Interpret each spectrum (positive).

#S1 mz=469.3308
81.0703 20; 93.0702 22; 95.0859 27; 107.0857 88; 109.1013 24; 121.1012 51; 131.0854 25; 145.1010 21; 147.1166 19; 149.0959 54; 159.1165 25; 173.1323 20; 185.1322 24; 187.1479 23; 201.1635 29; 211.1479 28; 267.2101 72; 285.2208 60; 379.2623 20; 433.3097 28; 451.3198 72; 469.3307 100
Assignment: Ion formula C30H45O4+; adduct and structure open. Eluted at 5.4 min.
Assigned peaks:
  m/z 469.3307 C30H45O4+ precursor
  m/z 451.3198 C30H43O3+ (loss of H2O)
  m/z 433.3097 C30H41O2+ (loss of 2 H2O)
  m/z 379.2623 C26H35O2+ (loss of C4H10O2)
  m/z 285.2208 C20H29O+ (loss of C10H16O3)
  m/z 267.2101 C20H27+
  m/z 211.1479 C16H19+
  m/z 201.1635 C15H21+
  m/z 187.1479 C14H19+
  m/z 185.1322 C14H17+
  m/z 173.1323 C13H17+
  m/z 159.1165 C12H15+
  m/z 149.0959 C10H13O+
  m/z 147.1166 C11H15+
  m/z 145.1010 C11H13+
  m/z 131.0854 C10H11+
  m/z 109.1013 C8H13+
  m/z 107.0857 C8H11+
  m/z 95.0859 C7H11+
  m/z 93.0702 C7H9+
  m/z 81.0703 C6H9+

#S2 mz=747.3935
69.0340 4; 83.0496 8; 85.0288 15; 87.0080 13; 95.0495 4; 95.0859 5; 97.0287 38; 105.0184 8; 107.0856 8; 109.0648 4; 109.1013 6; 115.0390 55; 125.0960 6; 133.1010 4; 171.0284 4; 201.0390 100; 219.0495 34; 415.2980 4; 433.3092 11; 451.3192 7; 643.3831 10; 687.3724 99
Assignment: C40H59O13+; most likely C40H58O13 as [M+H]+. No structure assigned. Class: Steroids and steroid derivatives. Eluted at 5.4 min.
Assigned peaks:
  m/z 687.3724 C38H55O11+ (loss of C2H4O2)
  m/z 643.3831 C37H55O9+ (loss of C3H4O4)
  m/z 451.3192 C30H43O3+
  m/z 433.3092 C30H41O2+
  m/z 415.2980 C30H39O+
  m/z 219.0495 C8H11O7+
  m/z 201.0390 C8H9O6+
  m/z 133.1010 C10H13+
  m/z 125.0960 C8H13O+
  m/z 115.0390 C5H7O3+
  m/z 109.1013 C8H13+
  m/z 109.0648 C7H9O+
  m/z 107.0856 C8H11+
  m/z 105.0184 C3H5O4+
  m/z 97.0287 C5H5O2+
  m/z 95.0859 C7H11+
  m/z 87.0080 C3H3O3+
  m/z 85.0288 C4H5O2+
  m/z 83.0496 C5H7O+
  m/z 69.0340 C4H5O+

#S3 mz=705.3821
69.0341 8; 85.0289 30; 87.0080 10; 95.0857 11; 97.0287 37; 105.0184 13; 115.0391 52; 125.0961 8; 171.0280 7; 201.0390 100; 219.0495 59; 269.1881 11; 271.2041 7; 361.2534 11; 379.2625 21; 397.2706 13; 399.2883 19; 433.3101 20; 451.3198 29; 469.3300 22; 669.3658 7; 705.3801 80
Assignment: Ion formula C36H58NaO12+; adduct and structure open. Another ion of the same compound would help confirm this. Eluted at 5.4 min.
Assigned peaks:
  m/z 705.3801 C36H58NaO12+ precursor
  m/z 433.3101 C28H42NaO2+
  m/z 397.2706 C24H38NaO3+
  m/z 361.2534 C26H33O+
  m/z 271.2041 C17H28NaO+
  m/z 269.1881 C17H26NaO+
  m/z 219.0495 C8H11O7+
  m/z 201.0390 C8H9O6+
  m/z 171.0280 C7H7O5+
  m/z 125.0961 C8H13O+
  m/z 115.0391 C5H7O3+
  m/z 105.0184 C3H5O4+
  m/z 97.0287 C5H5O2+
  m/z 95.0857 C7H11+
  m/z 87.0080 C3H3O3+
  m/z 85.0289 C4H5O2+
  m/z 69.0341 C4H5O+

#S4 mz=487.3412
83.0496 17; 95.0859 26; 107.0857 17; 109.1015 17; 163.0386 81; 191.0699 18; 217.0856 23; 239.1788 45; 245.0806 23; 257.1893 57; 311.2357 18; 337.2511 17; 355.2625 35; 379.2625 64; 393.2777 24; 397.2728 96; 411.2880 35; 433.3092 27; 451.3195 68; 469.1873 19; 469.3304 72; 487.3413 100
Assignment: Ion formula C30H47O5+; adduct and structure open. Eluted at 5.4 min.
Assigned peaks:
  m/z 487.3413 C30H47O5+ precursor
  m/z 469.3304 C30H45O4+ (loss of H2O)
  m/z 451.3195 C30H43O3+ (loss of 2 H2O)
  m/z 433.3092 C30H41O2+ (loss of 3 H2O)
  m/z 411.2880 C27H39O3+ (loss of C3H8O2)
  m/z 397.2728 C26H37O3+ (loss of C4H10O2)
  m/z 393.2777 C27H37O2+ (loss of C3H10O3)
  m/z 355.2625 C24H35O2+ (loss of C6H12O3)
  m/z 311.2357 C22H31O+ (loss of C8H16O4)
  m/z 257.1893 C18H25O+
  m/z 245.0806 C14H13O4+
  m/z 239.1788 C18H23+
  m/z 217.0856 C13H13O3+
  m/z 191.0699 C11H11O3+
  m/z 163.0386 C9H7O3+
  m/z 109.1015 C8H13+
  m/z 107.0857 C8H11+
  m/z 95.0859 C7H11+
  m/z 83.0496 C5H7O+

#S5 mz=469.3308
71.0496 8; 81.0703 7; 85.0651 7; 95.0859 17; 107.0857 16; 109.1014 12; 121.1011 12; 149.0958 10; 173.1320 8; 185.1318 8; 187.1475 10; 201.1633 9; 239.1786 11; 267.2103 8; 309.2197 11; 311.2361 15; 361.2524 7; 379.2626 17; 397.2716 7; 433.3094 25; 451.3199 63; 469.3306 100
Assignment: Ion formula C30H45O4+; adduct and structure open. Eluted at 5.4 min.
Assigned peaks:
  m/z 469.3306 C30H45O4+ precursor
  m/z 451.3199 C30H43O3+ (loss of H2O)
  m/z 433.3094 C30H41O2+ (loss of 2 H2O)
  m/z 379.2626 C26H35O2+ (loss of C4H10O2)
  m/z 311.2361 C22H31O+ (loss of C8H14O3)
  m/z 267.2103 C20H27+
  m/z 239.1786 C18H23+
  m/z 201.1633 C15H21+
  m/z 187.1475 C14H19+
  m/z 185.1318 C14H17+
  m/z 173.1320 C13H17+
  m/z 149.0958 C10H13O+
  m/z 109.1014 C8H13+
  m/z 107.0857 C8H11+
  m/z 95.0859 C7H11+
  m/z 85.0651 C5H9O+
  m/z 81.0703 C6H9+
  m/z 71.0496 C4H7O+

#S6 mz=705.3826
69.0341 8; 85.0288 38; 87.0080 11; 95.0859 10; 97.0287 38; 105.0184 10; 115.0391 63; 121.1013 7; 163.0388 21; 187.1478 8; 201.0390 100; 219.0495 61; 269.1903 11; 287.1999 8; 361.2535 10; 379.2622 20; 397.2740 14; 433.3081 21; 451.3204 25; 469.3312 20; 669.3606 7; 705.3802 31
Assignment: Ion formula C36H58NaO12+; adduct and structure open. Another ion of the same compound would help confirm this. Eluted at 5.4 min.
Assigned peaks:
  m/z 705.3802 C36H58NaO12+ precursor
  m/z 433.3081 C28H42NaO2+
  m/z 397.2740 C26H37O3+
  m/z 361.2535 C26H33O+
  m/z 269.1903 C19H25O+
  m/z 219.0495 C8H11O7+
  m/z 201.0390 C8H9O6+
  m/z 187.1478 C14H19+
  m/z 163.0388 C9H7O3+
  m/z 115.0391 C5H7O3+
  m/z 105.0184 C3H5O4+
  m/z 97.0287 C5H5O2+
  m/z 95.0859 C7H11+
  m/z 87.0080 C3H3O3+
  m/z 85.0288 C4H5O2+
  m/z 69.0341 C4H5O+

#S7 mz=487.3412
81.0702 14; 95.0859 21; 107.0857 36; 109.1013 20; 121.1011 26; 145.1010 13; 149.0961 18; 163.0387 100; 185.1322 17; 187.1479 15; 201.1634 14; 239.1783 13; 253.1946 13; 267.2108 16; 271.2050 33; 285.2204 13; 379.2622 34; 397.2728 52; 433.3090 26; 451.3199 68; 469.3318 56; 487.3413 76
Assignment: Ion formula C30H47O5+; adduct and structure open. Eluted at 5.4 min.
Assigned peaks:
  m/z 487.3413 C30H47O5+ precursor
  m/z 469.3318 C30H45O4+ (loss of H2O)
  m/z 451.3199 C30H43O3+ (loss of 2 H2O)
  m/z 433.3090 C30H41O2+ (loss of 3 H2O)
  m/z 397.2728 C26H37O3+ (loss of C4H10O2)
  m/z 285.2204 C20H29O+
  m/z 271.2050 C19H27O+
  m/z 267.2108 C20H27+
  m/z 253.1946 C19H25+
  m/z 201.1634 C15H21+
  m/z 187.1479 C14H19+
  m/z 185.1322 C14H17+
  m/z 163.0387 C9H7O3+
  m/z 149.0961 C10H13O+
  m/z 145.1010 C11H13+
  m/z 109.1013 C8H13+
  m/z 107.0857 C8H11+
  m/z 95.0859 C7H11+
  m/z 81.0702 C6H9+

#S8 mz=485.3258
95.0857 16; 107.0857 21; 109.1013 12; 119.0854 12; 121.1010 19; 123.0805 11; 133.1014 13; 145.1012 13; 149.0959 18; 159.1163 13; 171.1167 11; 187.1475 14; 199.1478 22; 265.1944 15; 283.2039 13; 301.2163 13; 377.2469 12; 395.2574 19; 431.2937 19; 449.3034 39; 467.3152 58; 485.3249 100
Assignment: Ion formula C30H45O5+; adduct and structure open. Possibly formed in the source. Eluted at 5.4 min.
Assigned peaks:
  m/z 485.3249 C30H45O5+ precursor
  m/z 467.3152 C30H43O4+ (loss of H2O)
  m/z 449.3034 C30H41O3+ (loss of 2 H2O)
  m/z 431.2937 C30H39O2+ (loss of 3 H2O)
  m/z 395.2574 C26H35O3+ (loss of C4H10O2)
  m/z 301.2163 C20H29O2+ (loss of C10H16O3)
  m/z 265.1944 C20H25+
  m/z 199.1478 C15H19+
  m/z 187.1475 C14H19+
  m/z 171.1167 C13H15+
  m/z 159.1163 C12H15+
  m/z 149.0959 C10H13O+
  m/z 145.1012 C11H13+
  m/z 133.1014 C10H13+
  m/z 123.0805 C8H11O+
  m/z 119.0854 C9H11+
  m/z 109.1013 C8H13+
  m/z 107.0857 C8H11+
  m/z 95.0857 C7H11+

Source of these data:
Organism: Actaea racemosa
Mass spectrometer: Orbitrap Fusion
Material: leaf
Setting: botanical garden, adult live plants
Project: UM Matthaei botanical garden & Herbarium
